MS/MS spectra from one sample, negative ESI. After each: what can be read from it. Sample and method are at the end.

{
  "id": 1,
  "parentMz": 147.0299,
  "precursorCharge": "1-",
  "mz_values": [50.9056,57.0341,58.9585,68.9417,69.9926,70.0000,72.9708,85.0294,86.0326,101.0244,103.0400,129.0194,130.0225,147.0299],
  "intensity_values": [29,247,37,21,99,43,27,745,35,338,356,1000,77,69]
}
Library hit: 2-Hydroxyglutaric acid; C5H8O5; [M-H]-; O=C(O)CCC(O)C(=O)O. Ambiguous: 3-Hydroxyglutaric acid (O=C(O)CC(O)CC(=O)O) fits too. (Organic acids and derivatives / Hydroxy acids and derivatives).
Peak assignments: 147.0299: C5H7O5- precursor | 129.0194: C5H5O4- loss of H2O | 103.0400: C4H7O3- loss of CO2 | 101.0244: C4H5O3- loss of CH2O2 | 85.0294: C4H5O2- loss of CH2O3 | 57.0341: C3H5O- loss of C2H2O4

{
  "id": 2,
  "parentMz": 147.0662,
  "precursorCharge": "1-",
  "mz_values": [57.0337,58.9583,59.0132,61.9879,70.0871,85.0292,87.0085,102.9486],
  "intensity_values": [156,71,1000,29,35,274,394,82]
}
Ion formula C6H11O4-; adduct and structure open. (p = 1.00).
Peak assignments: 87.0085: C3H3O3- loss of C3H8O | 85.0292: C4H5O2- loss of C2H6O2 | 59.0132: C2H3O2- loss of C4H8O2 | 57.0337: C3H5O- loss of C3H6O3

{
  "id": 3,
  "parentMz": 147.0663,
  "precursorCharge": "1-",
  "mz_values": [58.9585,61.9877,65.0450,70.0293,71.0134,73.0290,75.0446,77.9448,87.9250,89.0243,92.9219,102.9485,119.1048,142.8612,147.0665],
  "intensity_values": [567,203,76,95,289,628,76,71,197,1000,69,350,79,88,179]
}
Ion formula C6H11O4-; adduct and structure open. (p = 0.97).
Peak assignments: 147.0665: C6H11O4- precursor | 89.0243: C3H5O3- loss of C3H6O | 75.0446: C3H7O2- loss of C3H4O2 | 73.0290: C3H5O2- loss of C3H6O2 | 71.0134: C3H3O2- loss of C3H8O2

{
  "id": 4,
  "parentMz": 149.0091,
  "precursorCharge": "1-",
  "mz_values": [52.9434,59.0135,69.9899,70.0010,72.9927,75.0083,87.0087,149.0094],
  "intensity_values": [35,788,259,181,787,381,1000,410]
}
Ion formula C4H5O6-; adduct and structure open. Class: Organooxygen compounds. (p = 1.00).
Peak assignments: 149.0094: C4H5O6- precursor | 87.0087: C3H3O3- loss of CH2O3 | 75.0083: C2H3O3- loss of C2H2O3 | 72.9927: C2HO3- loss of C2H4O3 | 59.0135: C2H3O2- loss of C2H2O4

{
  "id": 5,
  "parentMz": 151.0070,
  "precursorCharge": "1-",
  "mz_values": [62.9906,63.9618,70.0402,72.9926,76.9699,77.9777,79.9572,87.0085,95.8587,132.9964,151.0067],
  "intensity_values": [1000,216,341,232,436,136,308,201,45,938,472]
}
Ion formula C4H7O4S-; adduct and structure open. (p = 1.00).
Peak assignments: 151.0067: C4H7O4S- precursor | 132.9964: C4H5O3S- loss of H2O | 87.0085: C3H3O3- loss of CH4OS | 76.9699: CHO2S- loss of C3H6O2 | 72.9926: C2HO3- loss of C2H6OS | 62.9906: CH3OS- loss of C3H4O3

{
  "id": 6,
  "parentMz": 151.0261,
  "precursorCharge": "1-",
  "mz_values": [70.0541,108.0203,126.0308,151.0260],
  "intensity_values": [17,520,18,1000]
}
C5H3N4O2-; most likely C5H4N4O2 as [M-H]-. No structure assigned. (p = 0.99).
Candidates for C5H4N4O2 [M-H]-, with the chance of each: Oxypurinol, O=c1nc2[nH][nH]cc-2c(=O)[nH]1 48% | something else 52%
Peak assignments: 151.0260: C5H3N4O2- precursor | 108.0203: C4H2N3O- loss of HNCO

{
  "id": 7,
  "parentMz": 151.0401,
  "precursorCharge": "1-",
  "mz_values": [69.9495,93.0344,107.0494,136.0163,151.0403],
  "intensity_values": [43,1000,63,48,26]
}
C8H7O3-; most likely C8H8O3 as [M-H]-. No structure assigned. (p = 0.97).
Candidates for C8H8O3 [M-H]-, with the chance of each: Phenoxyacetic acid, O=C(O)COc1ccccc1 21% | something else 79%
Peak assignments: 151.0403: C8H7O3- precursor | 107.0494: C7H7O- loss of CO2 | 93.0344: C6H5O- loss of C2H2O2

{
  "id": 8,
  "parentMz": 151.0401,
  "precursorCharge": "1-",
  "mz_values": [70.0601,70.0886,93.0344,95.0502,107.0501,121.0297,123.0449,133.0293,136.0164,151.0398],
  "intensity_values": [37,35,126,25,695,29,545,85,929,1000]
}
C8H7O3-; most likely C8H8O3 as [M-H]-. No structure assigned. (p = 0.94).
Candidates for C8H8O3 [M-H]-, with the chance of each: 2-(oxiran-2-yl)benzene-1,4-diol, Oc1ccc(O)c(C2CO2)c1 7% | Cc1cccc(=O)c(O)c1O 5% | 1,3-dimethyl-7-oxabicyclo[4.1.0]hept-3-ene-2,5-dione, CC1=CC(=O)C2OC2(C)C1=O 4% | 1,6-dimethyl-7-oxabicyclo[4.1.0]hept-3-ene-2,5-dione, CC12OC1(C)C(=O)C=CC2=O 4% | something else 80%
Peak assignments: 151.0398: C8H7O3- precursor | 136.0164: C7H4O3-• | 133.0293: C8H5O2- loss of H2O | 123.0449: C7H7O2- loss of CO | 107.0501: C7H7O- loss of CO2 | 93.0344: C6H5O- loss of C2H2O2

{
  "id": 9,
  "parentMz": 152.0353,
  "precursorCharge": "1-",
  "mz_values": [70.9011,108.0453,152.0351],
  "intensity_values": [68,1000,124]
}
C7H6NO3-; most likely C7H7NO3 as [M-H]-. No structure assigned. (p = 0.99).
Candidates for C7H7NO3 [M-H]-, with the chance of each: 3-amino-5-hydroxybenzoic acid, Nc1cc(O)cc(C(=O)O)c1 30% | 4-aminosalicylic acid, Nc1ccc(C(=O)O)c(O)c1 4% | 3-Hydroxyanthranilic acid, Nc1c(O)cccc1C(=O)O 3% | something else 63%
Peak assignments: 152.0351: C7H6NO3- precursor | 108.0453: C6H6NO- loss of CO2

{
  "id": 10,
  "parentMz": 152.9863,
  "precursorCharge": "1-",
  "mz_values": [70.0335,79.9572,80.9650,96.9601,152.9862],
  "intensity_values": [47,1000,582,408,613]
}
C3H5O5S-; most likely C3H6O5S as [M-H]-. No structure assigned. (p = 0.96).
Candidates for C3H6O5S [M-H]-, with the chance of each: 2-oxopropyl hydrogen sulfate, CC(=O)COS(=O)(=O)O 15% | 2-hydroxy-1-oxopropane-1-sulfonic acid, CC(O)C(=O)S(=O)(=O)O 14% | ethoxy(oxo)methanesulfonic acid, CCOC(=O)S(=O)(=O)O 5% | oxiran-2-ylmethyl hydrogen sulfate, O=S(=O)(O)OCC1CO1 4% | something else 62%
Peak assignments: 152.9862: C3H5O5S- precursor | 96.9601: HO4S- loss of C3H4O | 80.9650: HO3S- loss of C3H4O2

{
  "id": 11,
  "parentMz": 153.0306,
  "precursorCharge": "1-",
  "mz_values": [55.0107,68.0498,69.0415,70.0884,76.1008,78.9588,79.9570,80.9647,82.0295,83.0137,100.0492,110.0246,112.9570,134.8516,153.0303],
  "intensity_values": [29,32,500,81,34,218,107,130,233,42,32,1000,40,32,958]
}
C6H5N2O3-; most likely C6H6N2O3 as [M-H]-. No structure assigned. (p = 0.98).
Peak assignments: 153.0303: C6H5N2O3- precursor | 110.0246: C5H4NO2- loss of HNCO | 83.0137: C4H3O2- loss of C2H2N2O | 82.0295: C4H4NO- loss of C2HNO2

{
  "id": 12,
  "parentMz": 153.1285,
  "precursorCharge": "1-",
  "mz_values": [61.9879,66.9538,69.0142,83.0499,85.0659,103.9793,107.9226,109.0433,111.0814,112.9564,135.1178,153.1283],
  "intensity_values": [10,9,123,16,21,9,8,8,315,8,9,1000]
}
C10H17O-; most likely C10H18O as [M-H]-. No structure assigned. (p = 0.98).
Candidates for C10H18O [M-H]-, with the chance of each: menthone, CC1CCC(C(C)C)C(=O)C1 22% | 2-cyclopentylpent-4-en-2-ol, C=CCC(C)(O)C1CCCC1 5% | 4-propan-2-ylhepta-1,6-dien-4-ol, C=CCC(O)(CC=C)C(C)C 4% | 4-propylhepta-1,6-dien-4-ol, C=CCC(O)(CC=C)CCC 4% | something else 65%
Peak assignments: 153.1283: C10H17O- precursor | 111.0814: C7H11O- loss of C3H6 | 85.0659: C5H9O- loss of C5H8 | 83.0499: C5H7O- loss of C5H10

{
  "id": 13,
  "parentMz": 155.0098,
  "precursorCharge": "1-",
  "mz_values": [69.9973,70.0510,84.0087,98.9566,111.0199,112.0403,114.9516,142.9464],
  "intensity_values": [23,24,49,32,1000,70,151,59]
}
C5H3N2O4-; most likely C5H4N2O4 as [M-H]-. No structure assigned. (p = 0.96).
Candidates for C5H4N2O4 [M-H]-, with the chance of each: Orotic acid, O=C(O)c1cc(O)nc(O)n1 16% | 2,4-dihydroxypyrimidine-5-carboxylic acid, O=C(O)c1c[nH]c(=O)[nH]c1=O 3% | 1H-pyrazole-3,5-dicarboxylic acid, O=C(O)c1cc(C(=O)O)[nH]n1 3% | something else 78%
Peak assignments: 111.0199: C4H3N2O2- loss of CO2 | 84.0087: C3H2NO2- loss of C2HNO2

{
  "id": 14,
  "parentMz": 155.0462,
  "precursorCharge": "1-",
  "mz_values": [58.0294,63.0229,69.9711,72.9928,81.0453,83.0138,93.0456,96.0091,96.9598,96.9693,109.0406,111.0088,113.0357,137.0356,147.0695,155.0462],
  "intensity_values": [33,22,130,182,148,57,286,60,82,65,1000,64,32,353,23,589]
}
Ion formula C6H7N2O3-; adduct and structure open. Class: Azoles. (p = 1.00).
Peak assignments: 155.0462: C6H7N2O3- precursor | 137.0356: C6H5N2O2- loss of H2O | 111.0088: C5H3O3- loss of CH4N2 | 109.0406: C5H5N2O- loss of CH2O2 | 96.0091: C4H2NO2- loss of C2H5NO | 93.0456: C5H5N2- loss of CH2O3 | 83.0138: C4H3O2- loss of C2H4N2O | 81.0453: C4H5N2- loss of C2H2O3 | 72.9928: C2HO3- loss of C4H6N2

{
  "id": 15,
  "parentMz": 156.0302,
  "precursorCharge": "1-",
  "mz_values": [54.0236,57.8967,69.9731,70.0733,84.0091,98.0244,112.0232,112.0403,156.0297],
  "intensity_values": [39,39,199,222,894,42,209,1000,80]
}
C6H6NO4-; most likely C6H7NO4 as [M-H]-. No structure assigned. (p = 0.95).
Candidates for C6H7NO4 [M-H]-, with the chance of each: 2-(2,5-dioxopyrrolidin-1-yl)acetic acid, O=C(O)CN1C(=O)CCC1=O 48% | 3-(5-oxo-2H-1,2-oxazol-3-yl)propanoic acid, O=C(O)CCc1cc(=O)o[nH]1 14% | 2-(2- Carboxyethyl)-3-isoxazolin-5-one, O=C(O)CCn1ccc(=O)o1 5% | something else 33%
Peak assignments: 156.0297: C6H6NO4- precursor | 112.0403: C5H6NO2- loss of CO2 | 98.0244: C4H4NO2- loss of C2H2O2 | 84.0091: C3H2NO2- loss of C3H4O2

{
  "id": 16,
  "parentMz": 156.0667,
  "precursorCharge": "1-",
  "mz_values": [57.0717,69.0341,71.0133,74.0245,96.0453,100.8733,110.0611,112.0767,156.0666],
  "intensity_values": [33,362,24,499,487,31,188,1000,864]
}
Ion formula C7H10NO3-; adduct and structure open. Class: Carboxylic acids and derivatives. (p = 1.00).
Peak assignments: 156.0666: C7H10NO3- precursor | 112.0767: C6H10NO- loss of CO2 | 110.0611: C6H8NO- loss of CH2O2 | 96.0453: C5H6NO- loss of C2H4O2 | 74.0245: C2H4NO2- loss of C5H6O | 69.0341: C4H5O- loss of C3H5NO2

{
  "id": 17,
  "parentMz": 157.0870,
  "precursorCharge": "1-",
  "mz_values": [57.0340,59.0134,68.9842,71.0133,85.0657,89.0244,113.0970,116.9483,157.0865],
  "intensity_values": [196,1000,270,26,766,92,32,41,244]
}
Ion formula C8H13O3-; adduct and structure open. (p = 1.00).
Peak assignments: 157.0865: C8H13O3- precursor | 89.0244: C3H5O3- loss of C5H8 | 85.0657: C5H9O- loss of C3H4O2 | 59.0134: C2H3O2- loss of C6H10O | 57.0340: C3H5O-

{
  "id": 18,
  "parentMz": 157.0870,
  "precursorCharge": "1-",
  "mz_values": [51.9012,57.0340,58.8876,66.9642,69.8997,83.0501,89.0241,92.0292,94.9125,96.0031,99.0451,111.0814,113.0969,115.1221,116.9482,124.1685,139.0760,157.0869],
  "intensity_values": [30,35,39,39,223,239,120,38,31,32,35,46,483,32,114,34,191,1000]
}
Ion formula C8H13O3-; adduct and structure open. (p = 0.99).
Peak assignments: 157.0869: C8H13O3- precursor | 139.0760: C8H11O2- loss of H2O | 113.0969: C7H13O- loss of CO2 | 111.0814: C7H11O- loss of CH2O2 | 99.0451: C5H7O2- loss of C3H6O | 89.0241: C3H5O3- loss of C5H8 | 83.0501: C5H7O- loss of C3H6O2 | 57.0340: C3H5O-

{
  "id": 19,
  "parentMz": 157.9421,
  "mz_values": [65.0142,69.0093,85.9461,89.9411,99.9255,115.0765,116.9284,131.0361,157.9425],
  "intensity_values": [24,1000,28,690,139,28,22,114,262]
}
Unknown.

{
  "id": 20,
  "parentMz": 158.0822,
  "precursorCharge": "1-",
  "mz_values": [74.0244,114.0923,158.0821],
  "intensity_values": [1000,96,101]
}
C7H12NO3-; most likely C7H13NO3 as [M-H]-. No structure assigned. Class: Carboxylic acids and derivatives. (p = 0.94).
Candidates for C7H13NO3 [M-H]-, with the chance of each: Isovalerylglycine, CC(C)CC(=O)NCC(=O)O 16% | 2-methylbutyrylglycine, CCC(C)C(=O)NCC(=O)O 11% | Gly-C5:0, CCCCC(=O)NCC(=O)O 3% | something else 70%
Peak assignments: 158.0821: C7H12NO3- precursor | 114.0923: C6H12NO- loss of CO2 | 74.0244: C2H4NO2- loss of C5H8O

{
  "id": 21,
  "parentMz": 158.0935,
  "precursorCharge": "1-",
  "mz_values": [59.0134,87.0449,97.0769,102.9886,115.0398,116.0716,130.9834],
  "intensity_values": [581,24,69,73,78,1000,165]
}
C6H12N3O2-; most likely C6H13N3O2 as [M-H]-. No structure assigned. (p = 0.95).
Candidates for C6H13N3O2 [M-H]-, with the chance of each: delta-guanidinovaleric acid, N=C(N)NCCCCC(=O)O 27% | N-amidino-valine, CC(C)C(NC(=N)N)C(=O)O 14% | 3-(diaminomethylideneamino)propyl acetate, CC(=O)OCCCNC(=N)N (in silico) 3% | something else 56%
Peak assignments: 116.0716: C5H10NO2- loss of CH2N2 | 97.0769: C5H9N2- loss of CH3NO2 | 59.0134: C2H3O2- loss of C4H9N3

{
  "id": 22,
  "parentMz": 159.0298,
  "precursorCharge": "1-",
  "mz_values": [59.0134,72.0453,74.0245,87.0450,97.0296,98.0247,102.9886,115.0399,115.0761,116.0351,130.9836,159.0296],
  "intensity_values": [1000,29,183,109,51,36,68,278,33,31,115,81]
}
C6H8O5, seen as [M-H]-. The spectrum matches 2-oxoadipate, O=C(O)CCCC(=O)C(=O)O (MSI level 2).
Peak assignments: 159.0296: C6H7O5- precursor | 115.0399: C5H7O3- loss of CO2 | 97.0296: C5H5O2- loss of CH2O3 | 87.0450: C4H7O2- (piece *CCCC(=O)O) | 59.0134: C2H3O2- acetate or sugar cross-ring ion

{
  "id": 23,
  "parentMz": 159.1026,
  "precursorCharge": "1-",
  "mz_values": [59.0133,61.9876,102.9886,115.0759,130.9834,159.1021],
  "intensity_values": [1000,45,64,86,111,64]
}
Ion formula C8H15O3-; adduct and structure open. (p = 1.00).
Peak assignments: 159.1021: C8H15O3- precursor | 115.0759: C6H11O2- loss of C2H4O | 59.0133: C2H3O2-

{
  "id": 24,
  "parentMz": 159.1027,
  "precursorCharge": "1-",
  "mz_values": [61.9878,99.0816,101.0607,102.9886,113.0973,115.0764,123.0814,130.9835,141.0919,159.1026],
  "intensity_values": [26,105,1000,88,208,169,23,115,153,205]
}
Ion formula C8H15O3-; adduct and structure open. (p = 1.00).
Peak assignments: 159.1026: C8H15O3- precursor | 141.0919: C8H13O2- loss of H2O | 115.0764: C6H11O2- loss of C2H4O | 113.0973: C7H13O- loss of CH2O2 | 101.0607: C5H9O2- loss of C3H6O | 99.0816: C6H11O- loss of C2H4O2

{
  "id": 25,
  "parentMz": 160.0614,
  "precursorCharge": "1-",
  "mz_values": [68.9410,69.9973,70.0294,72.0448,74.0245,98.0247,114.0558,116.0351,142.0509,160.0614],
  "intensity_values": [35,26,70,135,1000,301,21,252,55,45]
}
[M-H]- of C6H11NO4; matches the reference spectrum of CC(O)=NC(C(=O)O)C(C)O.
Peak assignments: 160.0614: C6H10NO4- precursor | 116.0351: C4H6NO3- loss of C2H4O | 98.0247: C4H4NO2- loss of C2H6O2 | 74.0245: C2H4NO2- glycinate | 72.0448: C3H6NO- loss of C3H4O3 | 70.0294: C3H4NO- loss of C3H6O3
